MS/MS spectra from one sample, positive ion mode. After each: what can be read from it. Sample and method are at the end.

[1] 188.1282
m/z: 84.0457 | I: 0.02
m/z: 84.0813 | I: 0.29 C5H10N+
m/z: 84.9602 | I: 0.03
m/z: 88.0229 | I: 0.02
m/z: 98.9846 | I: 0.03
m/z: 100.0761 | I: 0.22 C5H10NO+ (loss of C4H8O2)
m/z: 114.0929 | I: 0.06 C6H12NO+ (loss of C3H6O2)
m/z: 115.1002 | I: 0.03
m/z: 116.1085 | I: 0.02
m/z: 126.0915 | I: 0.65 C7H12NO+ (loss of C2H6O2)
m/z: 127.0948 | I: 0.04
m/z: 128.0708 | I: 0.03 C6H10NO2+ (loss of C3H8O)
m/z: 130.0501 | I: 0.05 C5H8NO3+ (loss of C4H10)
m/z: 130.0863 | I: 0.05 C6H12NO2+ (loss of C3H6O)
m/z: 143.1198 | I: 0.03
m/z: 145.0761 | I: 0.03
m/z: 160.0991 | I: 0.02
m/z: 164.9630 | I: 0.02
m/z: 171.0552 | I: 0.04
m/z: 171.1515 | I: 0.02
m/z: 172.9552 | I: 0.01
m/z: 184.0126 | I: 0.06
m/z: 188.1282 | I: 1.00 C9H18NO3+ precursor
Assignment: Ion formula C9H18NO3+; adduct and structure open. RT = 19 s

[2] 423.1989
m/z: 83.0502 | I: 0.01 C5H7O+
m/z: 103.0769 | I: 0.01 C5H11O2+
m/z: 111.0457 | I: 0.01 C6H7O2+
m/z: 149.0725 | I: 0.01
m/z: 155.0703 | I: 0.06 C8H11O3+
m/z: 173.0832 | I: 0.01
m/z: 208.1047 | I: 0.01
m/z: 217.1098 | I: 0.01
m/z: 423.1987 | I: 1.00 C20H32NaO8+ precursor
Assignment: Ion C20H32NaO8+, likely [M+Na]+ of C20H32O8; structure open. Another ion of the same compound would help confirm this. RT = 309 s

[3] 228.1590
m/z: 82.0657 | I: 0.02
m/z: 83.0861 | I: 0.07 C6H11+
m/z: 100.0761 | I: 0.15 C5H10NO+
m/z: 100.1126 | I: 0.04
m/z: 111.0444 | I: 0.13 C6H7O2+
m/z: 128.0707 | I: 0.41 C6H10NO2+
m/z: 129.0742 | I: 0.03
m/z: 146.0964 | I: 0.04 C10H12N+ (loss of C2H10O3)
m/z: 148.1120 | I: 0.25 C10H14N+ (loss of C2H8O3)
m/z: 182.1539 | I: 0.35 C11H20NO+ (loss of CH2O2)
m/z: 183.1575 | I: 0.05
m/z: 210.1488 | I: 1.00 C12H20NO2+ (loss of H2O)
m/z: 211.1522 | I: 0.18
m/z: 228.1576 | I: 0.13 C12H22NO3+ precursor
Assignment: Ion C12H22NO3+, likely [M+H]+ of C12H21NO3; structure open. Class: Fatty Acyls. RT = 182 s.
Structure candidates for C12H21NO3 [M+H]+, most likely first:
  0.24 6-(cyclohexylamino)-6-oxohexanoic acid, O=C(O)CCCCC(=O)NC1CCCCC1
  0.76 none of these

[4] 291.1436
m/z: 83.0497 | I: 0.31 C5H7O+
m/z: 84.9609 | I: 0.04
m/z: 89.0611 | I: 0.08 C4H9O2+
m/z: 95.0868 | I: 0.03
m/z: 100.0770 | I: 0.06
m/z: 101.0601 | I: 0.31 C5H9O2+
m/z: 102.0928 | I: 0.16
m/z: 111.0444 | I: 1.00 C6H7O2+
m/z: 112.0490 | I: 0.07
m/z: 123.0820 | I: 0.17 C8H11O+
m/z: 123.1186 | I: 0.11 C9H15+
m/z: 129.0548 | I: 0.72 C6H9O3+
m/z: 130.0588 | I: 0.05
m/z: 139.0769 | I: 0.02
m/z: 145.0510 | I: 0.04
m/z: 147.0673 | I: 0.17
m/z: 155.0703 | I: 0.35 C8H11O3+
m/z: 157.0882 | I: 0.07
m/z: 163.0291 | I: 0.03
m/z: 173.0809 | I: 0.50 C8H13O4+
m/z: 174.0859 | I: 0.04
m/z: 181.0024 | I: 0.02
m/z: 185.0820 | I: 0.12 C9H13O4+
m/z: 193.1387 | I: 0.22
m/z: 202.1104 | I: 0.17
m/z: 217.1068 | I: 0.22 C10H17O5+ (loss of C3H6O2)
m/z: 218.1113 | I: 0.02
m/z: 229.1106 | I: 0.08
m/z: 269.9762 | I: 0.02
m/z: 273.0684 | I: 0.07
m/z: 273.1368 | I: 0.03
m/z: 291.1443 | I: 0.38 C13H23O7+ precursor
Assignment: Ion formula C13H23O7+; adduct and structure open. RT = 117 s.
Structure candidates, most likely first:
  0.06 O=C(CCCCC(=O)OCC1CO1)OCCOCCO as [M+H]+ (in silico)
  0.05 O=C(CCCCC(=O)OCC(O)CO)OCCOCCO as [M+H-H2O]+
  0.89 none of these

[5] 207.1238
m/z: 83.0609 | I: 0.24 C4H7N2+
m/z: 95.0607 | I: 0.06 C5H7N2+
m/z: 97.0765 | I: 0.09 C5H9N2+
m/z: 98.0716 | I: 0.06 C4H8N3+
m/z: 107.0607 | I: 0.07 C6H7N2+
m/z: 109.0765 | I: 0.08 C6H9N2+ (loss of C4H6N2O)
m/z: 110.0716 | I: 0.09 C5H8N3+ (loss of C5H7NO)
m/z: 111.0920 | I: 0.08 C6H11N2+ (loss of C4H4N2O)
m/z: 112.0874 | I: 0.11 C5H10N3+ (loss of C5H5NO)
m/z: 115.9643 | I: 0.29
m/z: 117.9611 | I: 0.11
m/z: 122.0715 | I: 0.09 C6H8N3+ (loss of C4H7NO)
m/z: 123.0933 | I: 0.07 C7H11N2+ (loss of C3H4N2O)
m/z: 124.0871 | I: 0.47 C6H10N3+ (loss of C4H5NO)
m/z: 125.0727 | I: 0.07 C6H9N2O+ (loss of C4H6N2)
m/z: 133.9748 | I: 0.14
m/z: 135.9719 | I: 0.05
m/z: 136.0870 | I: 0.08 C7H10N3+ (loss of C3H5NO)
m/z: 137.0821 | I: 0.14 C6H9N4+ (loss of C4H6O)
m/z: 148.0869 | I: 0.43 C8H10N3+ (loss of C2H5NO)
m/z: 149.0611 | I: 0.06
m/z: 149.0726 | I: 0.13 C8H9N2O+ (loss of C2H6N2)
m/z: 149.0835 | I: 0.07 C7H9N4+ (loss of C3H6O)
m/z: 150.0660 | I: 0.11 C7H8N3O+ (loss of C3H7N)
m/z: 150.1046 | I: 0.14
m/z: 163.0999 | I: 0.12
m/z: 165.0774 | I: 0.04 C7H9N4O+ (loss of C3H6)
m/z: 165.1134 | I: 1.00 C8H13N4+ (loss of C2H2O)
m/z: 166.0972 | I: 0.31 C8H12N3O+ (loss of C2H3N)
m/z: 166.1099 | I: 0.08
m/z: 166.1223 | I: 0.08
m/z: 179.0954 | I: 0.05
m/z: 184.0018 | I: 0.05
m/z: 189.1134 | I: 0.05 C10H13N4+ (loss of H2O)
m/z: 191.1301 | I: 0.05
m/z: 207.1270 | I: 0.41 C10H15N4O+ precursor
Assignment: Tentative composition C10H15N4O+. RT = 650 s

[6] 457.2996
m/z: 84.0819 | I: 0.08
m/z: 87.0455 | I: 0.14 C4H7O2+
m/z: 89.0603 | I: 1.00 C4H9O2+
m/z: 90.0647 | I: 0.07
m/z: 100.0764 | I: 0.08
m/z: 101.0609 | I: 0.10 C5H9O2+
m/z: 103.0769 | I: 0.90 C5H11O2+
m/z: 117.0927 | I: 0.59 C6H13O2+
m/z: 118.0954 | I: 0.06
m/z: 123.0930 | I: 0.11
m/z: 133.0878 | I: 0.51
m/z: 143.0951 | I: 0.08
m/z: 147.1034 | I: 0.26
m/z: 149.0723 | I: 0.13
m/z: 161.1191 | I: 0.08 C8H17O3+
m/z: 177.1142 | I: 0.09 C8H17O4+
m/z: 218.9613 | I: 0.06
m/z: 219.0786 | I: 0.09
m/z: 219.1151 | I: 0.11
m/z: 297.1388 | I: 0.11
m/z: 370.2302 | I: 0.11
m/z: 385.1932 | I: 0.07
Assignment: Ion formula C21H45O10+; adduct and structure open. Another ion of the same compound would help confirm this. RT = 192 s

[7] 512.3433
m/z: 83.0497 | I: 0.05 C5H7O+
m/z: 84.0813 | I: 0.04
m/z: 85.0654 | I: 0.20 C5H9O+
m/z: 87.0446 | I: 0.47 C4H7O2+
m/z: 89.0602 | I: 0.42 C4H9O2+
m/z: 101.0604 | I: 0.03
m/z: 103.0757 | I: 1.00 C5H11O2+
m/z: 104.0791 | I: 0.05
m/z: 111.0444 | I: 0.13 C6H7O2+
m/z: 113.0598 | I: 0.04
m/z: 114.0551 | I: 0.04 C5H8NO2+
m/z: 117.0913 | I: 0.08 C6H13O2+
m/z: 127.0755 | I: 0.03
m/z: 129.0547 | I: 0.05 C6H9O3+
m/z: 129.0911 | I: 0.29 C7H13O2+
m/z: 133.0859 | I: 0.23
m/z: 137.0597 | I: 0.04
m/z: 147.1015 | I: 0.34 C7H15O3+
m/z: 149.0708 | I: 0.04
m/z: 155.0702 | I: 0.89 C8H11O3+
m/z: 173.0809 | I: 0.57 C8H13O4+
m/z: 173.1169 | I: 0.15 C9H17O3+
m/z: 177.1120 | I: 0.05 C8H17O4+
m/z: 199.0961 | I: 0.04 C10H15O4+
m/z: 217.1069 | I: 0.36 C10H17O5+
m/z: 259.1064 | I: 0.03
m/z: 261.1330 | I: 0.39 C12H21O6+
m/z: 305.1591 | I: 0.12
m/z: 349.1859 | I: 0.07
m/z: 389.1811 | I: 0.06
m/z: 393.2137 | I: 0.04
m/z: 433.2061 | I: 0.04
m/z: 437.2381 | I: 0.03
m/z: 477.2320 | I: 0.05
m/z: 481.2644 | I: 0.22
m/z: 512.3479 | I: 0.13 C24H50NO10+ precursor
Assignment: Ion formula C24H50NO10+; adduct and structure open. Another ion of the same compound would help confirm this. RT = 205 s

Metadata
Sample origin: Homo sapiens
Acquired on: Q Exactive
Preparation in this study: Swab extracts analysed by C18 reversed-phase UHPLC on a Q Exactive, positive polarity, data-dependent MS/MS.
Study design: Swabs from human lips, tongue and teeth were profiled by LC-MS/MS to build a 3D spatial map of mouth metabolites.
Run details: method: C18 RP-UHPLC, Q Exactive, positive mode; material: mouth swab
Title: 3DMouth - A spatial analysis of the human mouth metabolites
Keywords: Human, Swab, Mouth, Teeth
